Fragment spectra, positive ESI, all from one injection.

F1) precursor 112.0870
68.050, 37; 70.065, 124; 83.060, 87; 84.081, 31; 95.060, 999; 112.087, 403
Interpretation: Ion formula C5H10N3+; adduct and structure open. Confidence 1.00. RT = 36 s.
Assigned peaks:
m/z 70.065 C4H8N+ (CH2N2 lost)
m/z 83.060 C4H7N2+ (CH3N lost)
m/z 95.060 C5H7N2+ (NH3 lost)
m/z 112.087 C5H10N3+ (precursor)

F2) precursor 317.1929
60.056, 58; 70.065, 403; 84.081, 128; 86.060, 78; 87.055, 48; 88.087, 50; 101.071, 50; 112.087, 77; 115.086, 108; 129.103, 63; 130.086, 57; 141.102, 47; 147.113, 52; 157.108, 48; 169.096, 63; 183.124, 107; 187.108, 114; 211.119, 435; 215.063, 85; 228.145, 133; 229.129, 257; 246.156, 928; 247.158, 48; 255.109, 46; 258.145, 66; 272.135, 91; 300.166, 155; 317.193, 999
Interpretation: Ion C12H25N6O4+, likely [M+H]+ of C12H24N6O4; structure open. Confidence 0.98. RT = 40 s.
Assigned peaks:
m/z 70.065 C4H8N+
m/z 84.081 C5H10N+
m/z 86.060 C4H8NO+
m/z 87.055 C3H7N2O+
m/z 88.087 C3H10N3+
m/z 101.071 C4H9N2O+
m/z 112.087 C5H10N3+
m/z 115.086 C5H11N2O+
m/z 129.103 C6H13N2O+
m/z 130.086 C6H12NO2+
m/z 141.102 C7H13N2O+
m/z 147.113 C6H15N2O2+
m/z 157.108 C6H13N4O+
m/z 169.096 C8H13N2O2+
m/z 183.124 C8H15N4O+
m/z 187.108 C8H15N2O3+
m/z 211.119 C9H15N4O2+
m/z 228.145 C9H18N5O2+ (C3H7NO2 lost)
m/z 229.129 C9H17N4O3+ (C3H8N2O lost)
m/z 246.156 C9H20N5O3+ (C3H5NO lost)
m/z 258.145 C11H20N3O4+ (CH5N3 lost)
m/z 272.135 C10H18N5O4+ (C2H7N lost)
m/z 300.166 C12H22N5O4+ (NH3 lost)
m/z 317.193 C12H25N6O4+ (precursor)

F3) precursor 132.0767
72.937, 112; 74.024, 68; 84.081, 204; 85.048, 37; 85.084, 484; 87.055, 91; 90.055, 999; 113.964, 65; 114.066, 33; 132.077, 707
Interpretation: Ion C4H10N3O2+, likely [M+H]+ of C4H9N3O2; structure open. Class: Carboxylic acids and derivatives. Confidence 0.98. RT = 41 s.
Assigned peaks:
m/z 74.024 C2H4NO2+ (C2H6N2 lost)
m/z 87.055 C3H7N2O+ (CH3NO lost)
m/z 90.055 C3H8NO2+ (CH2N2 lost)
m/z 132.077 C4H10N3O2+ (precursor)
Chance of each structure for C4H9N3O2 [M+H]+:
Creatine, CN(CC(=O)O)C(=N)N: 24%
2-carbamimidamidopropanoic acid, CC(NC(=N)N)C(=O)O: 10%
none of these: 66%

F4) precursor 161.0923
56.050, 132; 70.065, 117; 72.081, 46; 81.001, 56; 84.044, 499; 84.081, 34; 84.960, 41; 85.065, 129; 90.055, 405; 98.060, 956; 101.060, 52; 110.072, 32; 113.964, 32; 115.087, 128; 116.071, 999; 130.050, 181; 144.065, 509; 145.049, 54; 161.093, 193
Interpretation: Ion C6H13N2O3+, likely [M+H]+ of C6H12N2O3; structure open. Class: Carboxylic acids and derivatives. Confidence 0.92. RT = 42 s.
Assigned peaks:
m/z 56.050 C3H6N+
m/z 70.065 C4H8N+ (C2H5NO3 lost)
m/z 72.081 C4H10N+ (C2H3NO3 lost)
m/z 84.044 C4H6NO+ (C2H7NO2 lost)
m/z 85.065 C5H9O+ (CH4N2O2 lost)
m/z 90.055 C3H8NO2+ (C3H5NO lost)
m/z 98.060 C5H8NO+ (CH5NO2 lost)
m/z 101.060 C5H9O2+ (CH4N2O lost)
m/z 115.087 C5H11N2O+ (CH2O2 lost)
m/z 116.071 C5H10NO2+ (CH3NO lost)
m/z 130.050 C5H8NO3+ (CH5N lost)
m/z 144.065 C6H10NO3+ (NH3 lost)
m/z 161.093 C6H13N2O3+ (precursor)

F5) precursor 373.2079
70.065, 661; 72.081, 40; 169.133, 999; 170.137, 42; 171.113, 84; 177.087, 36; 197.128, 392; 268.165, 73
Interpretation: Ion C16H29N4O6+, likely [M+H]+ of C16H28N4O6; structure open. Class: Polypeptides. Confidence 1.00. RT = 46 s.
Assigned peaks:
m/z 70.065 C4H8N+
m/z 72.081 C4H10N+
m/z 169.133 C9H17N2O+
m/z 171.113 C8H15N2O2+
m/z 197.128 C10H17N2O2+
m/z 268.165 C13H22N3O3+
Chance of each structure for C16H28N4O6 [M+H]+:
CC(NC(=O)C(NC(=O)C1CCCN1)C(C)C)C(=O)NC(CO)C(=O)O (in silico): 22%
none of these: 78%

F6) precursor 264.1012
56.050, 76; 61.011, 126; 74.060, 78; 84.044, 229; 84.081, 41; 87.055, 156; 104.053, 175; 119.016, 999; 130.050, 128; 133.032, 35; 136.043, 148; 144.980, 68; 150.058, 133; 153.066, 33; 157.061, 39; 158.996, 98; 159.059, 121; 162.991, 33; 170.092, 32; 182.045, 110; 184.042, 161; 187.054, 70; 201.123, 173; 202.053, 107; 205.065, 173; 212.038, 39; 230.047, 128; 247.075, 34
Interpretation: Best ion formula, uncertain: C9H18N3O4S+. Class: Carboxylic acids and derivatives. Confidence 0.82. RT = 69 s.
Assigned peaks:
m/z 56.050 C3H6N+
m/z 61.011 C2H5S+
m/z 74.060 C3H8NO+
m/z 84.044 C4H6NO+
m/z 84.081 C5H10N+
m/z 87.055 C3H7N2O+
m/z 104.053 C4H10NS+
m/z 119.016 C4H7O2S+
m/z 130.050 C5H8NO3+
m/z 136.043 C4H10NO2S+
m/z 150.058 C5H12NO2S+
m/z 159.059 C6H11N2OS+
m/z 184.042 C8H10NO2S+ (CH8N2O2 lost)
m/z 187.054 C7H11N2O2S+ (C2H7NO2 lost)
m/z 201.123 C9H17N2O3+ (HNOS lost)
m/z 202.053 C8H12NO3S+ (CH6N2O lost)
m/z 205.065 C7H13N2O3S+ (C2H5NO lost)
Chance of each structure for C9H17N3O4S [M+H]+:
Asn-Met, CSCCC(NC(=O)C(N)CC(N)=O)C(=O)O: 19%
methionylasparagine, CSCCC(N)C(=O)NC(CC(N)=O)C(=O)O: 9%
none of these: 72%

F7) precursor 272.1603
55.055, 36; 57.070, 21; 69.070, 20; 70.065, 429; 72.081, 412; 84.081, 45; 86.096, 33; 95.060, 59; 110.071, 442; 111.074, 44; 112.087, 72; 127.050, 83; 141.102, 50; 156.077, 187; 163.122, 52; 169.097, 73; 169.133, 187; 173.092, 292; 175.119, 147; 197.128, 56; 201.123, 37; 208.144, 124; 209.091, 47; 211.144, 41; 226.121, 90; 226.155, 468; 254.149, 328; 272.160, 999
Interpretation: Ion C12H22N3O4+, likely [M+H]+ of C12H21N3O4; structure open. Confidence 0.78. RT = 87 s.
Assigned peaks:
m/z 55.055 C4H7+
m/z 57.070 C4H9+
m/z 69.070 C5H9+
m/z 70.065 C4H8N+
m/z 72.081 C4H10N+
m/z 84.081 C5H10N+
m/z 86.096 C5H12N+
m/z 95.060 C5H7N2+
m/z 110.071 C5H8N3+
m/z 112.087 C5H10N3+
m/z 127.050 C5H7N2O2+
m/z 141.102 C7H13N2O+
m/z 156.077 C6H10N3O2+
m/z 163.122 C10H15N2+
m/z 169.097 C8H13N2O2+
m/z 169.133 C9H17N2O+
m/z 173.092 C7H13N2O3+ (C5H9NO lost)
m/z 197.128 C10H17N2O2+ (C2H5NO2 lost)
m/z 201.123 C9H17N2O3+ (C3H5NO lost)
m/z 208.144 C11H18N3O+ (CH2O2 + H2O lost)
m/z 209.091 C10H13N2O3+ (C2H9NO lost)
m/z 211.144 C11H19N2O2+ (CH3NO2 lost)
m/z 226.155 C11H20N3O2+ (CH2O2 lost)
m/z 254.149 C12H20N3O3+ (H2O lost)
m/z 272.160 C12H22N3O4+ (precursor)

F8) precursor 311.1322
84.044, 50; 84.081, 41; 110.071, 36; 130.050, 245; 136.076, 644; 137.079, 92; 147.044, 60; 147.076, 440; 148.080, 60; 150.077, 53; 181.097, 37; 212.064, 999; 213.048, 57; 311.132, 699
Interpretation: Ion C11H20N4NaO5+, likely [M+Na]+ of C11H20N4O5; structure open. Confidence 0.98. RT = 90 s.
Assigned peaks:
m/z 84.044 C4H6NO+
m/z 84.081 C5H10N+
m/z 130.050 C5H8NO3+
m/z 136.076 C8H10NO+
m/z 147.044 C9H7O2+
m/z 147.076 C5H11N2O3+
m/z 212.064 C6H11N3NaO4+ (C5H9NO lost)
m/z 213.048 C6H10N2NaO5+ (C5H10N2 lost)
m/z 311.132 C11H20N4NaO5+ (precursor)

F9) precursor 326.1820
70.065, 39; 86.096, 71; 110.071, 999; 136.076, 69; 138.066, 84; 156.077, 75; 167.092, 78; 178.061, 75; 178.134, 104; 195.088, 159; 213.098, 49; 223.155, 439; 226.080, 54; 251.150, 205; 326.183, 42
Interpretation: Ion C14H24N5O4+, likely [M+H]+ of C14H23N5O4; structure open. Class: Polypeptides. Confidence 0.96. RT = 101 s.
Assigned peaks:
m/z 86.096 C5H12N+
m/z 110.071 C5H8N3+
m/z 136.076 C8H10NO+
m/z 138.066 C6H8N3O+
m/z 156.077 C6H10N3O2+
m/z 167.092 C7H11N4O+
m/z 178.061 C8H8N3O2+
m/z 178.134 C10H16N3+
m/z 195.088 C8H11N4O2+
m/z 213.098 C8H13N4O3+
m/z 223.155 C11H19N4O+
m/z 251.150 C12H19N4O2+ (C2H5NO2 lost)
m/z 326.183 C14H24N5O4+ (precursor)

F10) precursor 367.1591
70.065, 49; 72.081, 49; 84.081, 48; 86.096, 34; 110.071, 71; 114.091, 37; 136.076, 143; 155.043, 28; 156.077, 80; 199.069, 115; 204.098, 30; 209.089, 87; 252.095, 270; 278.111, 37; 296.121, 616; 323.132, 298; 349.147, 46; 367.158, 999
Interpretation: Ion C14H24N4NaO6+, likely [M+Na]+ of C14H24N4O6; structure open. Class: Polypeptides. Confidence 0.99. RT = 105 s.
Assigned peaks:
m/z 70.065 C4H8N+
m/z 72.081 C4H10N+
m/z 84.081 C5H10N+
m/z 86.096 C5H12N+
m/z 110.071 C5H8N3+
m/z 114.091 C6H12NO+
m/z 136.076 C8H10NO+
m/z 155.043 C4H8N2NaO3+
m/z 156.077 C6H10N3O2+
m/z 199.069 C6H12N2NaO4+
m/z 204.098 C7H14N3O4+
m/z 209.089 C8H14N2NaO3+
m/z 252.095 C9H15N3NaO4+
m/z 278.111 C11H17N3NaO4+ (C3H7NO2 lost)
m/z 296.121 C11H19N3NaO5+ (C3H5NO lost)
m/z 323.132 C12H20N4NaO5+ (C2H4O lost)
m/z 349.147 C14H22N4NaO5+ (H2O lost)
m/z 367.158 C14H24N4NaO6+ (precursor)
Chance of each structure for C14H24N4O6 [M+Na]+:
CC(NC(=O)C1CCCN1C(=O)C(NC(=O)CN)C(C)O)C(=O)O (in silico): 8%
CC(NC(=O)C1CCCN1C(=O)CNC(=O)C(N)C(C)O)C(=O)O (in silico): 5%
none of these: 87%

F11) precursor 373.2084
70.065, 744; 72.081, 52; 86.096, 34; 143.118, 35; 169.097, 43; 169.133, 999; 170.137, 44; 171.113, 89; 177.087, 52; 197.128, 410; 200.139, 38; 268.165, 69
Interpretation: Ion C16H29N4O6+, likely [M+H]+ of C16H28N4O6; structure open. Class: Polypeptides. Confidence 1.00. RT = 109 s.
Assigned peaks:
m/z 70.065 C4H8N+
m/z 72.081 C4H10N+
m/z 169.097 C8H13N2O2+
m/z 169.133 C9H17N2O+
m/z 171.113 C8H15N2O2+
m/z 177.087 C6H13N2O4+
m/z 197.128 C10H17N2O2+
m/z 268.165 C13H22N3O3+
Chance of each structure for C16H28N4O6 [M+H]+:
CC(NC(=O)C(NC(=O)C1CCCN1)C(C)C)C(=O)NC(CO)C(=O)O (in silico): 22%
none of these: 78%

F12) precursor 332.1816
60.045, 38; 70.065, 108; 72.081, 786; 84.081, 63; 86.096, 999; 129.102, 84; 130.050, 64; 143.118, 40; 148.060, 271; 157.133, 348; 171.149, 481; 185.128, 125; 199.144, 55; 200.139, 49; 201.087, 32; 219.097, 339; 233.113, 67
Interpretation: Ion C14H26N3O6+, likely [M+H]+ of C14H25N3O6; structure open. Confidence 0.94. RT = 121 s.
Assigned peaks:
m/z 70.065 C4H8N+
m/z 72.081 C4H10N+
m/z 84.081 C5H10N+
m/z 86.096 C5H12N+
m/z 129.102 C6H13N2O+
m/z 130.050 C5H8NO3+
m/z 148.060 C5H10NO4+
m/z 157.133 C8H17N2O+
m/z 171.149 C9H19N2O+
m/z 185.128 C9H17N2O2+
m/z 199.144 C10H19N2O2+
m/z 200.139 C9H18N3O2+
m/z 219.097 C8H15N2O5+
m/z 233.113 C9H17N2O5+ (C5H9NO lost)
Chance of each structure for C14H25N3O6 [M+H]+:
Val-Val-Asp, CC(C)C(N)C(=O)NC(C(=O)NC(CC(=O)O)C(=O)O)C(C)C: 16%
none of these: 84%

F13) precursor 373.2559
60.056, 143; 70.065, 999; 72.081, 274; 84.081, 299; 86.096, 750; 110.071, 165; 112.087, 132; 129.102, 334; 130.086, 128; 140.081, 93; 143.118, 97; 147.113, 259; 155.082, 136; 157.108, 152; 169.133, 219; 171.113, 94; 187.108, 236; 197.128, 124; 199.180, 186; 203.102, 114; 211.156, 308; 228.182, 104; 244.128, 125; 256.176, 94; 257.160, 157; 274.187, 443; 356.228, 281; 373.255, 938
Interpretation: Ion C16H33N6O4+, likely [M+H]+ of C16H32N6O4; structure open. Confidence 0.97. RT = 128 s.
Assigned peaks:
m/z 70.065 C4H8N+
m/z 72.081 C4H10N+
m/z 84.081 C5H10N+
m/z 86.096 C5H12N+
m/z 110.071 C5H8N3+
m/z 112.087 C5H10N3+
m/z 129.102 C6H13N2O+
m/z 130.086 C6H12NO2+
m/z 140.081 C6H10N3O+
m/z 143.118 C7H15N2O+
m/z 147.113 C6H15N2O2+
m/z 155.082 C7H11N2O2+
m/z 157.108 C6H13N4O+
m/z 169.133 C9H17N2O+
m/z 171.113 C8H15N2O2+
m/z 187.108 C8H15N2O3+
m/z 197.128 C10H17N2O2+
m/z 199.180 C11H23N2O+
m/z 203.102 C8H15N2O4+
m/z 211.156 C10H19N4O+
m/z 228.182 C10H22N5O+
m/z 244.128 C10H18N3O4+
m/z 256.176 C11H22N5O2+
m/z 257.160 C11H21N4O3+
m/z 274.187 C11H24N5O3+ (C5H9NO lost)
m/z 356.228 C16H30N5O4+ (NH3 lost)
m/z 373.255 C16H33N6O4+ (precursor)
Chance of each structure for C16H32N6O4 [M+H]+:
Arg-Val-Val, CC(C)C(NC(=O)C(NC(=O)C(N)CCCN=C(N)N)C(C)C)C(=O)O: 41%
none of these: 59%

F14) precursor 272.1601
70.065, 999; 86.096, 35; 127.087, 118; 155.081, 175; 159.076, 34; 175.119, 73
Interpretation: Ion C12H22N3O4+, likely [M+H]+ of C12H21N3O4; structure open. Confidence 0.97. RT = 134 s.
Assigned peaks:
m/z 70.065 C4H8N+
m/z 127.087 C6H11N2O+
m/z 155.081 C7H11N2O2+
Chance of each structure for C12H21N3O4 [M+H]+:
Gly-Pro-Val, CC(C)C(NC(=O)C1CCCN1C(=O)CN)C(=O)O: 32%
none of these: 68%

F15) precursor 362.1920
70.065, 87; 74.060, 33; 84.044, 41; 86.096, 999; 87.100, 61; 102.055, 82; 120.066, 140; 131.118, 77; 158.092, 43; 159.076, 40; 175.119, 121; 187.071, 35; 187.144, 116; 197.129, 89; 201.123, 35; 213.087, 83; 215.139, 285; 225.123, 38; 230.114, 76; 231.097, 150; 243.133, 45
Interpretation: Ion C15H28N3O7+, likely [M+H]+ of C15H27N3O7; structure open. Confidence 0.95. RT = 136 s.
Assigned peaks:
m/z 70.065 C4H8N+
m/z 84.044 C4H6NO+
m/z 86.096 C5H12N+
m/z 102.055 C4H8NO2+
m/z 120.066 C4H10NO3+
m/z 131.118 C6H15N2O+
m/z 158.092 C6H12N3O2+
m/z 159.076 C6H11N2O3+
m/z 187.144 C9H19N2O2+
m/z 197.129 C10H17N2O2+
m/z 213.087 C9H13N2O4+
m/z 215.139 C10H19N2O3+
m/z 230.114 C9H16N3O4+
m/z 231.097 C9H15N2O5+
m/z 243.133 C11H19N2O4+
Chance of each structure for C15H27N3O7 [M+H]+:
Ile-Glu-Thr, CCC(C)C(N)C(=O)NC(CCC(=O)O)C(=O)NC(C(=O)O)C(C)O: 25%
Leu-Glu-Thr, CC(C)CC(N)C(=O)NC(CCC(=O)O)C(=O)NC(C(=O)O)C(C)O: 5%
none of these: 70%

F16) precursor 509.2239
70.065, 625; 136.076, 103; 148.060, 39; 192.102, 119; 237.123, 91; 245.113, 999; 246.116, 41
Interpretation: Ion formula C23H33N4O9+; adduct and structure open. Confidence 1.00. RT = 136 s.
Assigned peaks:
m/z 70.065 C4H8N+
m/z 136.076 C8H10NO+
m/z 192.102 C11H14NO2+
m/z 237.123 C12H17N2O3+
m/z 245.113 C10H17N2O5+

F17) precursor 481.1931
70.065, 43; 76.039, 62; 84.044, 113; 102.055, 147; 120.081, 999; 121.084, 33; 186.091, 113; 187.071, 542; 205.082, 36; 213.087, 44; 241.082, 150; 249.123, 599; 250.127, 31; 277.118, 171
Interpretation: Ion C21H29N4O9+, likely [M+H]+ of C21H28N4O9; structure open. Confidence 0.99. RT = 141 s.
Assigned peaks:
m/z 70.065 C4H8N+
m/z 76.039 C2H6NO2+
m/z 84.044 C4H6NO+
m/z 102.055 C4H8NO2+
m/z 120.081 C8H10N+
m/z 186.091 C12H12NO+
m/z 187.071 C7H11N2O4+
m/z 213.087 C9H13N2O4+
m/z 241.082 C10H13N2O5+
m/z 249.123 C13H17N2O3+
m/z 277.118 C14H17N2O4+
Chance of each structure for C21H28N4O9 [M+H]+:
NC(Cc1ccccc1)C(=O)NC(CCC(=O)O)C(=O)NC(CCC(=O)O)C(=O)NCC(=O)O (in silico): 20%
none of these: 80%

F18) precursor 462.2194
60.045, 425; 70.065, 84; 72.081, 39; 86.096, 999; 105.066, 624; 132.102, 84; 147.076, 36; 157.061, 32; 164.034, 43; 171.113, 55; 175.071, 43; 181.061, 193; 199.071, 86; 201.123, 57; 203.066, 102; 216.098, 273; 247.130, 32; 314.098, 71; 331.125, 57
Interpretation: Ion C18H32N5O9+, likely [M+H]+ of C18H31N5O9; structure open. Confidence 1.00. RT = 145 s.
Assigned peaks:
m/z 60.045 C2H6NO+
m/z 70.065 C4H8N+
m/z 86.096 C5H12N+
m/z 105.066 C3H9N2O2+
m/z 132.102 C6H14NO2+
m/z 164.034 C8H6NO3+
m/z 171.113 C8H15N2O2+
m/z 175.071 C6H11N2O4+
m/z 181.061 C8H9N2O3+
m/z 199.071 C8H11N2O4+
m/z 201.123 C9H17N2O3+
m/z 203.066 C7H11N2O5+
m/z 216.098 C8H14N3O4+
m/z 314.098 C12H16N3O7+
m/z 331.125 C12H19N4O7+
Chance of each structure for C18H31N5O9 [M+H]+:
CCC(C)C(NC(=O)C(CC(=O)O)NC(=O)C(CCC(N)=O)NC(=O)C(N)CO)C(=O)O (in silico): 9%
CC(C)CC(NC(=O)C(CC(=O)O)NC(=O)C(CCC(N)=O)NC(=O)C(N)CO)C(=O)O (in silico): 4%
none of these: 87%

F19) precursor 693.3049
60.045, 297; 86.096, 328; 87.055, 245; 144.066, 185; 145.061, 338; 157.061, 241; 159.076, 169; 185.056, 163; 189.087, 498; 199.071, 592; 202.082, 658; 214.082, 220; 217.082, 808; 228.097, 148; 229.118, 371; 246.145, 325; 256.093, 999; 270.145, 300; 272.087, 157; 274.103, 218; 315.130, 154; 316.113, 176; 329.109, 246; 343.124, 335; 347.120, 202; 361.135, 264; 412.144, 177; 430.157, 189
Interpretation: Ion C26H45N8O14+, likely [M+H]+ of C26H44N8O14; structure open. Confidence 0.97. RT = 147 s.
Assigned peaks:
m/z 60.045 C2H6NO+
m/z 86.096 C5H12N+
m/z 87.055 C3H7N2O+
m/z 144.066 C6H10NO3+
m/z 145.061 C5H9N2O3+
m/z 157.061 C6H9N2O3+
m/z 159.076 C6H11N2O3+
m/z 189.087 C7H13N2O4+
m/z 199.071 C8H11N2O4+
m/z 202.082 C7H12N3O4+
m/z 214.082 C8H12N3O4+
m/z 217.082 C8H13N2O5+
m/z 228.097 C9H14N3O4+
m/z 229.118 C10H17N2O4+
m/z 246.145 C10H20N3O4+
m/z 256.093 C10H14N3O5+
m/z 272.087 C10H14N3O6+
m/z 274.103 C10H16N3O6+
m/z 315.130 C12H19N4O6+
m/z 316.113 C12H18N3O7+
m/z 361.135 C13H21N4O8+
m/z 412.144 C15H26NO12+

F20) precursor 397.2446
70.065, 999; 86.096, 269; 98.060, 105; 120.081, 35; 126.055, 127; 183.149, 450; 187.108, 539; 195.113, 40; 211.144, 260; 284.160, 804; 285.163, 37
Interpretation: Ion C19H33N4O5+, likely [M+H]+ of C19H32N4O5; structure open. Class: Polypeptides. Confidence 1.00. RT = 150 s.
Assigned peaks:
m/z 70.065 C4H8N+
m/z 86.096 C5H12N+
m/z 98.060 C5H8NO+
m/z 126.055 C6H8NO2+
m/z 183.149 C10H19N2O+
m/z 187.108 C8H15N2O3+
m/z 211.144 C11H19N2O2+
m/z 284.160 C13H22N3O4+
Chance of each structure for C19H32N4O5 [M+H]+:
CC(C)CC(N)C(=O)N1CCCC1C(=O)N1CCCC1C(=O)NC(C)C(=O)O (in silico): 7%
CCC(C)C(N)C(=O)N1CCCC1C(=O)N1CCCC1C(=O)NC(C)C(=O)O (in silico): 7%
none of these: 86%

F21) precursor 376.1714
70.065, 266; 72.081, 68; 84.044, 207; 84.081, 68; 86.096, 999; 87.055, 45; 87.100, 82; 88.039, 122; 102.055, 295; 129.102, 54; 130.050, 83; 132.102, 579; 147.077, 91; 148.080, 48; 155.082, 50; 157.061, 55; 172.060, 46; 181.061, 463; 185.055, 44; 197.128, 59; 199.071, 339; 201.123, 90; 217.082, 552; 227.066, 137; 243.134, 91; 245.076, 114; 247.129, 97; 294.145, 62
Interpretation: Ion C15H26N3O8+, likely [M+H]+ of C15H25N3O8; structure open. Class: Polypeptides. Confidence 0.96. RT = 152 s.
Assigned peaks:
m/z 70.065 C4H8N+
m/z 72.081 C4H10N+
m/z 84.044 C4H6NO+
m/z 84.081 C5H10N+
m/z 86.096 C5H12N+
m/z 87.055 C3H7N2O+
m/z 88.039 C3H6NO2+
m/z 102.055 C4H8NO2+
m/z 129.102 C6H13N2O+
m/z 130.050 C5H8NO3+
m/z 132.102 C6H14NO2+
m/z 147.077 C5H11N2O3+
m/z 155.082 C7H11N2O2+
m/z 157.061 C6H9N2O3+
m/z 172.060 C7H10NO4+
m/z 181.061 C8H9N2O3+
m/z 185.055 C7H9N2O4+
m/z 197.128 C10H17N2O2+
m/z 199.071 C8H11N2O4+
m/z 201.123 C9H17N2O3+
m/z 217.082 C8H13N2O5+
m/z 227.066 C9H11N2O5+
m/z 243.134 C11H19N2O4+
m/z 245.076 C9H13N2O6+
m/z 247.129 C10H19N2O5+
m/z 294.145 C14H20N3O4+ (CH6O4 lost)
Chance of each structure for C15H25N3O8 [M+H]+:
Asp-Glu-Leu, CC(C)CC(NC(=O)C(CCC(=O)O)NC(=O)C(N)CC(=O)O)C(=O)O: 10%
Asp-Glu-Ile, CCC(C)C(NC(=O)C(CCC(=O)O)NC(=O)C(N)CC(=O)O)C(=O)O: 7%
Glu-Asp-Ile, CCC(C)C(NC(=O)C(CC(=O)O)NC(=O)C(N)CCC(=O)O)C(=O)O: 4%
none of these: 79%

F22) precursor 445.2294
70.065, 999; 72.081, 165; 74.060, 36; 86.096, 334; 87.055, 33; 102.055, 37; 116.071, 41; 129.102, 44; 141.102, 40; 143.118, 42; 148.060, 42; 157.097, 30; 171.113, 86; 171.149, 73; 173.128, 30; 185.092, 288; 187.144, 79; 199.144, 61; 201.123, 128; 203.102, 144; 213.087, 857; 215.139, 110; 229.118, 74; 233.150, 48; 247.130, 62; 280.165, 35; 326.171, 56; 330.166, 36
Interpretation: Ion C19H33N4O8+, likely [M+H]+ of C19H32N4O8; structure open. Confidence 0.99. RT = 154 s.
Assigned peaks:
m/z 70.065 C4H8N+
m/z 72.081 C4H10N+
m/z 86.096 C5H12N+
m/z 116.071 C5H10NO2+
m/z 129.102 C6H13N2O+
m/z 141.102 C7H13N2O+
m/z 143.118 C7H15N2O+
m/z 148.060 C5H10NO4+
m/z 171.113 C8H15N2O2+
m/z 171.149 C9H19N2O+
m/z 185.092 C8H13N2O3+
m/z 187.144 C9H19N2O2+
m/z 199.144 C10H19N2O2+
m/z 201.123 C9H17N2O3+
m/z 203.102 C8H15N2O4+
m/z 213.087 C9H13N2O4+
m/z 215.139 C10H19N2O3+
m/z 229.118 C10H17N2O4+
m/z 233.150 C10H21N2O4+
m/z 247.130 C10H19N2O5+
m/z 326.171 C15H24N3O5+

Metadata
Study organism: Mammalia
Acquired on: Q Exactive
This injection: extract: 50% methanol; method: LC-MS/MS, Q Exactive, DDA; material: in vitro digested food
Data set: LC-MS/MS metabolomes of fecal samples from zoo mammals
Keywords: Feces
MassIVE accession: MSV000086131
